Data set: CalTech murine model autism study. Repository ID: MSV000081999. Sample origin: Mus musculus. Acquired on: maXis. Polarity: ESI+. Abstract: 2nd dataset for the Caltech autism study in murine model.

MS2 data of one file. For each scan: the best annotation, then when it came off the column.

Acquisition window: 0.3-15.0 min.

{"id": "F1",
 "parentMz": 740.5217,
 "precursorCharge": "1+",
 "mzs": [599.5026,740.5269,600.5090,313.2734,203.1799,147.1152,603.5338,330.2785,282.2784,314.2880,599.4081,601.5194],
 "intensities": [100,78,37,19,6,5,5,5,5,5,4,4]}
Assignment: phosphatidylethanolamine; PE 36:4; C41H74NO8P; [M+H]+. Retention time: 11.4 min.
Peaks:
m/z 147.1152 C11H15+
m/z 282.2784 C18H36NO+
m/z 313.2734 C19H37O3+
m/z 330.2785 C22H36NO+
m/z 599.5026 C39H67O4+
m/z 600.5090 C35H71NO4P+
m/z 601.5194 C39H69O4+
m/z 603.5338 C39H71O4+
m/z 740.5269 C41H75NO8P+ precursor

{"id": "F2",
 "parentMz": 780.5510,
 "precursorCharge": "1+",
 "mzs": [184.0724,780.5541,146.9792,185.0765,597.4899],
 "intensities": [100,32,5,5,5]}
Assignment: C44H79NO8P+; most likely C44H78NO8P as [M+H]+. No structure assigned. Likely class: Glycerophospholipids. Confidence 0.96. Retention time: 11.1 min.
Peaks:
m/z 184.0724 C5H15NO4P+
m/z 780.5541 C44H79NO8P+ precursor

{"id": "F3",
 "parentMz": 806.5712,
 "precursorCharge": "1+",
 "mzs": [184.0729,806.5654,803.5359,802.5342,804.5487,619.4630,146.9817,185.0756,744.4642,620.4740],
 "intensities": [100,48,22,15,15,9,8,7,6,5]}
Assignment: C46H81NO8P+; most likely C46H80NO8P as [M+H]+. No structure assigned. Likely class: Glycerophospholipids. Confidence 0.93. Retention time: 11.5 min.
Peaks:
m/z 184.0729 C5H15NO4P+
m/z 806.5654 C46H81NO8P+ precursor

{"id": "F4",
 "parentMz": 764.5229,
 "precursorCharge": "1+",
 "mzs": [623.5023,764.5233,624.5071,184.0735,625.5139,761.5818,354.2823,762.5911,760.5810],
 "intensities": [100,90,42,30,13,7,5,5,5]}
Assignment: Composition C43H75NO8P+; not identified further. Likely class: Glycerophospholipids. Confidence 0.99. Retention time: 11.0 min.
Peaks:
m/z 184.0735 C5H15NO4P+
m/z 623.5023 C41H67O4+
m/z 625.5139 C41H69O4+
m/z 764.5233 C43H75NO8P+ precursor

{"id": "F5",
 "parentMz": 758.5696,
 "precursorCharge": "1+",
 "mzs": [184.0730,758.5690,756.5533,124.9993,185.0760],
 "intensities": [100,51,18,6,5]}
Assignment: Lipid: PC 34:2 (C42H80NO8P, [M+H]+). Retention time: 11.3 min.
Peaks:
m/z 124.9993 C2H6O4P+
m/z 184.0730 C5H15NO4P+
m/z 758.5690 C42H81NO8P+ precursor

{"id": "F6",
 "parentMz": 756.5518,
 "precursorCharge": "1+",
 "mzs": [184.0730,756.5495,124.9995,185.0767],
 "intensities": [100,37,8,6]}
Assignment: PC 34:3, C42H78NO8P, [M+H]+; phosphatidylcholine by its class-specific fragments. Sum composition; the individual chains are not resolved. Retention time: 12.1 min.
Peaks:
m/z 124.9995 C2H6O4P+
m/z 184.0730 C5H15NO4P+
m/z 756.5495 C42H79NO8P+ precursor

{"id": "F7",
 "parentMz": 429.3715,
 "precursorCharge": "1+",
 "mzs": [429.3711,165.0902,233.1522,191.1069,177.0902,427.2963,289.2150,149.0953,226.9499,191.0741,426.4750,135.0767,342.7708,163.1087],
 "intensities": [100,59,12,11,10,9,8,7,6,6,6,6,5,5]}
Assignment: Composition C29H49O2+; not identified further. Confidence 0.98. Retention time: 11.2 min.
Peaks:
m/z 149.0953 C10H13O+
m/z 165.0902 C10H13O2+
m/z 177.0902 C11H13O2+
m/z 233.1522 C15H21O2+
m/z 289.2150 C19H29O2+
m/z 429.3711 C29H49O2+ precursor

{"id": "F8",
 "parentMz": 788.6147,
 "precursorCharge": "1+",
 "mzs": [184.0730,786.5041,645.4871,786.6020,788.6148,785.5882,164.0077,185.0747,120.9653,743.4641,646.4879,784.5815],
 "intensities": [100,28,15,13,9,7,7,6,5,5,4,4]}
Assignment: Level 3: PC 36:1 | C44H86NO8P | [M+H]+. Retention time: 11.1 min.
Peaks:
m/z 184.0730 C5H15NO4P+
m/z 788.6148 C44H87NO8P+ precursor

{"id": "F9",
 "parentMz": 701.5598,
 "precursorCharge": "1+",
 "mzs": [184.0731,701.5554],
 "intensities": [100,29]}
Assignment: Lipid: SM 34:2;O2 (C39H77N2O6P, [M+H]+). Retention time: 9.4 min.
Peaks:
m/z 184.0731 C5H15NO4P+
m/z 701.5554 C39H78N2O6P+ precursor

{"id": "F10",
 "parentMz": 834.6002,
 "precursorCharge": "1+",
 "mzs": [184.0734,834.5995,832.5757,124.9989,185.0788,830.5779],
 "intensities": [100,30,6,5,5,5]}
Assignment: Lipid PC 40:6 (C48H84NO8P, [M+H]+); chains and positions are not fixed. Confidence 0.94. Retention time: 10.6 min.
Peaks:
m/z 124.9989 C2H6O4P+
m/z 184.0734 C5H15NO4P+
m/z 834.5995 C48H85NO8P+ precursor

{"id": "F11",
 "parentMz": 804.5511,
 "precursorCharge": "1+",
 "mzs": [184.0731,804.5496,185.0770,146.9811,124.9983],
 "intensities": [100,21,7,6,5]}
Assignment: Lipid PC 38:7 (C46H78NO8P, [M+H]+); chains and positions are not fixed. Confidence 0.91. Retention time: 10.5 min.
Peaks:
m/z 124.9983 C2H6O4P+
m/z 184.0731 C5H15NO4P+
m/z 804.5496 C46H79NO8P+ precursor

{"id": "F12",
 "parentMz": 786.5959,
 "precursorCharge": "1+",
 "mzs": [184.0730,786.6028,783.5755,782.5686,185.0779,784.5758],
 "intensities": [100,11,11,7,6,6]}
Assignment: PC 36:2, C44H84NO8P, [M+H]+; phosphatidylcholine by its class-specific fragments. Only the total of carbons and double bonds is known. Retention time: 9.1 min.
Peaks:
m/z 184.0730 C5H15NO4P+
m/z 786.6028 C44H85NO8P+ precursor

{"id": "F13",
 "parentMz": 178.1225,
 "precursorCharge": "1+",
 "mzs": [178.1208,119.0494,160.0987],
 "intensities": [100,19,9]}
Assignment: Composition C11H16NO+; not identified further. Confidence 0.99. Retention time: 9.2 min.
Peaks:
m/z 119.0494 C8H7O+
m/z 178.1208 C11H16NO+ precursor
